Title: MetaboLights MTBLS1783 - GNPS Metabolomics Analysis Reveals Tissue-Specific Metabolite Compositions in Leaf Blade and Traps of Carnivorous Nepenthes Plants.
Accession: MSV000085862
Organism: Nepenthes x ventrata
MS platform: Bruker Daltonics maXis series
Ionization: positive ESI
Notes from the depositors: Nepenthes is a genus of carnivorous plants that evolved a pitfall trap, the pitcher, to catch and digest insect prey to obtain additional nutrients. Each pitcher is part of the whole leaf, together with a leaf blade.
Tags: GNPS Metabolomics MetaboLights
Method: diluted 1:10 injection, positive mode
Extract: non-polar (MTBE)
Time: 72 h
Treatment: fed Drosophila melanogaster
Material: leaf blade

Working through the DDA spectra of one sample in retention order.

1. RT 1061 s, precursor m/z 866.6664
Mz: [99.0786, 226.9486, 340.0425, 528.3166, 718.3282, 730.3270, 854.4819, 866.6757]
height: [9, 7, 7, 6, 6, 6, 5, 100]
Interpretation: No confident match or formula.

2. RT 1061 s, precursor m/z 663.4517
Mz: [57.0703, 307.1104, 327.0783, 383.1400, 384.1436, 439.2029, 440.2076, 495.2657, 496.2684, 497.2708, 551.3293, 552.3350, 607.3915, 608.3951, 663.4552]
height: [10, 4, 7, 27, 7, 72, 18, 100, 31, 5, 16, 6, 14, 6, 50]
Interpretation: [M+H]+ of Tris(2,4-di-tert-butylphenyl)phosphate (C42H63O4P); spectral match. CC(C)(C)c1ccc(OP(=O)(Oc2ccc(C(C)(C)C)cc2C(C)(C)C)Oc2ccc(C(C)(C)C)cc2C(C)(C)C)c(C(C)(C)C)c1.
Assigned peaks: m/z 327.0783 C18H16O4P+ | m/z 383.1400 C22H24O4P+ | m/z 439.2029 C26H32O4P+ | m/z 495.2657 C30H40O4P+ | m/z 551.3293 C34H48O4P+ | m/z 607.3915 C38H56O4P+ (loss of C4H8) | m/z 663.4552 C42H64O4P+ (precursor)

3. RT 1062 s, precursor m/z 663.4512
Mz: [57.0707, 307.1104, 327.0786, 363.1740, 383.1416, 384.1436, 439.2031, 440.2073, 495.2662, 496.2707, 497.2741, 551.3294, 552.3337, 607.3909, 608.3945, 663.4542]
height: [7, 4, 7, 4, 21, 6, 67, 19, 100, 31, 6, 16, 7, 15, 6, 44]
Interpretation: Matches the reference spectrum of Tris(2,4-di-tert-butylphenyl)phosphate. Formula C42H63O4P, ion [M+H]+, structure CC(C)(C)c1ccc(OP(=O)(Oc2ccc(C(C)(C)C)cc2C(C)(C)C)Oc2ccc(C(C)(C)C)cc2C(C)(C)C)c(C(C)(C)C)c1.
Assigned peaks: m/z 327.0786 C18H16O4P+ | m/z 383.1416 C22H24O4P+ | m/z 439.2031 C26H32O4P+ | m/z 495.2662 C30H40O4P+ | m/z 551.3294 C34H48O4P+ | m/z 607.3909 C38H56O4P+ (loss of C4H8) | m/z 663.4542 C42H64O4P+ (precursor)

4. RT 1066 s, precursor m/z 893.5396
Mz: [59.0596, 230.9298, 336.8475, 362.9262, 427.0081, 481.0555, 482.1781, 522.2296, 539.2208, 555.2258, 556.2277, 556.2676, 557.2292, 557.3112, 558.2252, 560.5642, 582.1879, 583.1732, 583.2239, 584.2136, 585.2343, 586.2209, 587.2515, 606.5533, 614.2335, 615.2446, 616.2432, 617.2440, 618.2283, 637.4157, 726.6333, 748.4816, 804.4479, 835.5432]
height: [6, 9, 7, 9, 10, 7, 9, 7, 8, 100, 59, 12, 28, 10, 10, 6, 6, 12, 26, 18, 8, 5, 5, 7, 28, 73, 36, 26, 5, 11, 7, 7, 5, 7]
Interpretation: No annotation.

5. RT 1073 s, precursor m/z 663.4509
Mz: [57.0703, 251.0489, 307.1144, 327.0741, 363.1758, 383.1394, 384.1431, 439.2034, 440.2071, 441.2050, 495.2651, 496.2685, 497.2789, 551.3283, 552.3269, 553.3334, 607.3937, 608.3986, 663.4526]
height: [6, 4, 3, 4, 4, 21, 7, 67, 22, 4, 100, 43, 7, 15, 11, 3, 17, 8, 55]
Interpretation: [M+H]+ of Tris(2,4-di-tert-butylphenyl)phosphate (C42H63O4P); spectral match. CC(C)(C)c1ccc(OP(=O)(Oc2ccc(C(C)(C)C)cc2C(C)(C)C)Oc2ccc(C(C)(C)C)cc2C(C)(C)C)c(C(C)(C)C)c1.
Assigned peaks: m/z 383.1394 C22H24O4P+ | m/z 439.2034 C26H32O4P+ | m/z 495.2651 C30H40O4P+ | m/z 497.2789 C30H42O4P+ | m/z 551.3283 C34H48O4P+ | m/z 663.4526 C42H64O4P+ (precursor)

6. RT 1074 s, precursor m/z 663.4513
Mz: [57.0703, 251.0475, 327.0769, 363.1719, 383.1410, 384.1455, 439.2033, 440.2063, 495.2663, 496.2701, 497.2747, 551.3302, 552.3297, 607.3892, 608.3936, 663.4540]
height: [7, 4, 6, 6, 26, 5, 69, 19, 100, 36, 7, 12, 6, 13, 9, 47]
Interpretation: [M+H]+, C42H63O4P, CC(C)(C)c1ccc(OP(=O)(Oc2ccc(C(C)(C)C)cc2C(C)(C)C)Oc2ccc(C(C)(C)C)cc2C(C)(C)C)c(C(C)(C)C)c1, Tris(2,4-di-tert-butylphenyl)phosphate [level 2].
Assigned peaks: m/z 327.0769 C18H16O4P+ | m/z 383.1410 C22H24O4P+ | m/z 439.2033 C26H32O4P+ | m/z 495.2663 C30H40O4P+ | m/z 607.3892 C38H56O4P+ (loss of C4H8) | m/z 663.4540 C42H64O4P+ (precursor)

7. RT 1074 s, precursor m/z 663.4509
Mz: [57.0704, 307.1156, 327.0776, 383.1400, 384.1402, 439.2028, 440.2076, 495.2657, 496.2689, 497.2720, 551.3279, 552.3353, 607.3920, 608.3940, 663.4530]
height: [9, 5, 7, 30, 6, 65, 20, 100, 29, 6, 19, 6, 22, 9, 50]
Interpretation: Level 2: Tris(2,4-di-tert-butylphenyl)phosphate | C42H63O4P | [M+H]+ | CC(C)(C)c1ccc(OP(=O)(Oc2ccc(C(C)(C)C)cc2C(C)(C)C)Oc2ccc(C(C)(C)C)cc2C(C)(C)C)c(C(C)(C)C)c1.
Assigned peaks: m/z 327.0776 C18H16O4P+ | m/z 383.1400 C22H24O4P+ | m/z 439.2028 C26H32O4P+ | m/z 495.2657 C30H40O4P+ | m/z 551.3279 C34H48O4P+ | m/z 607.3920 C38H56O4P+ (loss of C4H8) | m/z 663.4530 C42H64O4P+ (precursor)

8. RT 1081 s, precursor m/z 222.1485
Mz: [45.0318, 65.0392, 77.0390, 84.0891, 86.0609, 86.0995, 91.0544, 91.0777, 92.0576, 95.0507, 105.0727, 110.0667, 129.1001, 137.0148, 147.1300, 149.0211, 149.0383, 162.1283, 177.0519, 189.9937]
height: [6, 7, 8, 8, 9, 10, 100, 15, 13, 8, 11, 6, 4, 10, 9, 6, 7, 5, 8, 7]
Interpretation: The ion is C13H20NO2+.
Assigned peaks: m/z 65.0392 C5H5+ | m/z 77.0390 C6H5+ | m/z 91.0544 C7H7+ | m/z 162.1283 C11H16N+ (loss of C2H4O2)

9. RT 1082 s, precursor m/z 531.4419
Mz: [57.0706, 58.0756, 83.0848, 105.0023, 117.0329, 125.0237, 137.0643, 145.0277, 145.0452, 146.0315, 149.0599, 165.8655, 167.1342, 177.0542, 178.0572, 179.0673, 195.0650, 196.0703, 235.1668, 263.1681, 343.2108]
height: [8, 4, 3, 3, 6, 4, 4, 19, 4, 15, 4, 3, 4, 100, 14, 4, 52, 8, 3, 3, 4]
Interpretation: The ion is C34H59O4+.
Assigned peaks: m/z 57.0706 C4H9+ | m/z 117.0329 C8H5O+ | m/z 145.0277 C9H5O2+ | m/z 177.0542 C10H9O3+ | m/z 195.0650 C10H11O4+

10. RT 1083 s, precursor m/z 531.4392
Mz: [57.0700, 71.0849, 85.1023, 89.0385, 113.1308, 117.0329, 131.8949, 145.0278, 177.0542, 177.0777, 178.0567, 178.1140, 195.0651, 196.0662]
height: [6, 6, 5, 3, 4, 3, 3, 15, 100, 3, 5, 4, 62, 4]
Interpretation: The ion is C34H59O4+.
Assigned peaks: m/z 57.0700 C4H9+ | m/z 71.0849 C5H11+ | m/z 145.0278 C9H5O2+ | m/z 177.0542 C10H9O3+ | m/z 195.0651 C10H11O4+

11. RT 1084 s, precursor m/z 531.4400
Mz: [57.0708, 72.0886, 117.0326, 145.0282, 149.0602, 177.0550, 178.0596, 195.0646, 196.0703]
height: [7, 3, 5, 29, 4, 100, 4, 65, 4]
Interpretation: The ion is C34H59O4+.
Assigned peaks: m/z 117.0326 C8H5O+ | m/z 145.0282 C9H5O2+ | m/z 177.0550 C10H9O3+ | m/z 195.0646 C10H11O4+

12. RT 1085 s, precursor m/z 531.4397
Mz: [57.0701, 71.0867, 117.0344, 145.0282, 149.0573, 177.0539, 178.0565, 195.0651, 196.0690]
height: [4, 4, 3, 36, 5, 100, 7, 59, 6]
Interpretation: The ion is C34H59O4+. Likely class: Cinnamic acids and derivatives.
Assigned peaks: m/z 57.0701 C4H9+ | m/z 145.0282 C9H5O2+ | m/z 177.0539 C10H9O3+ | m/z 195.0651 C10H11O4+
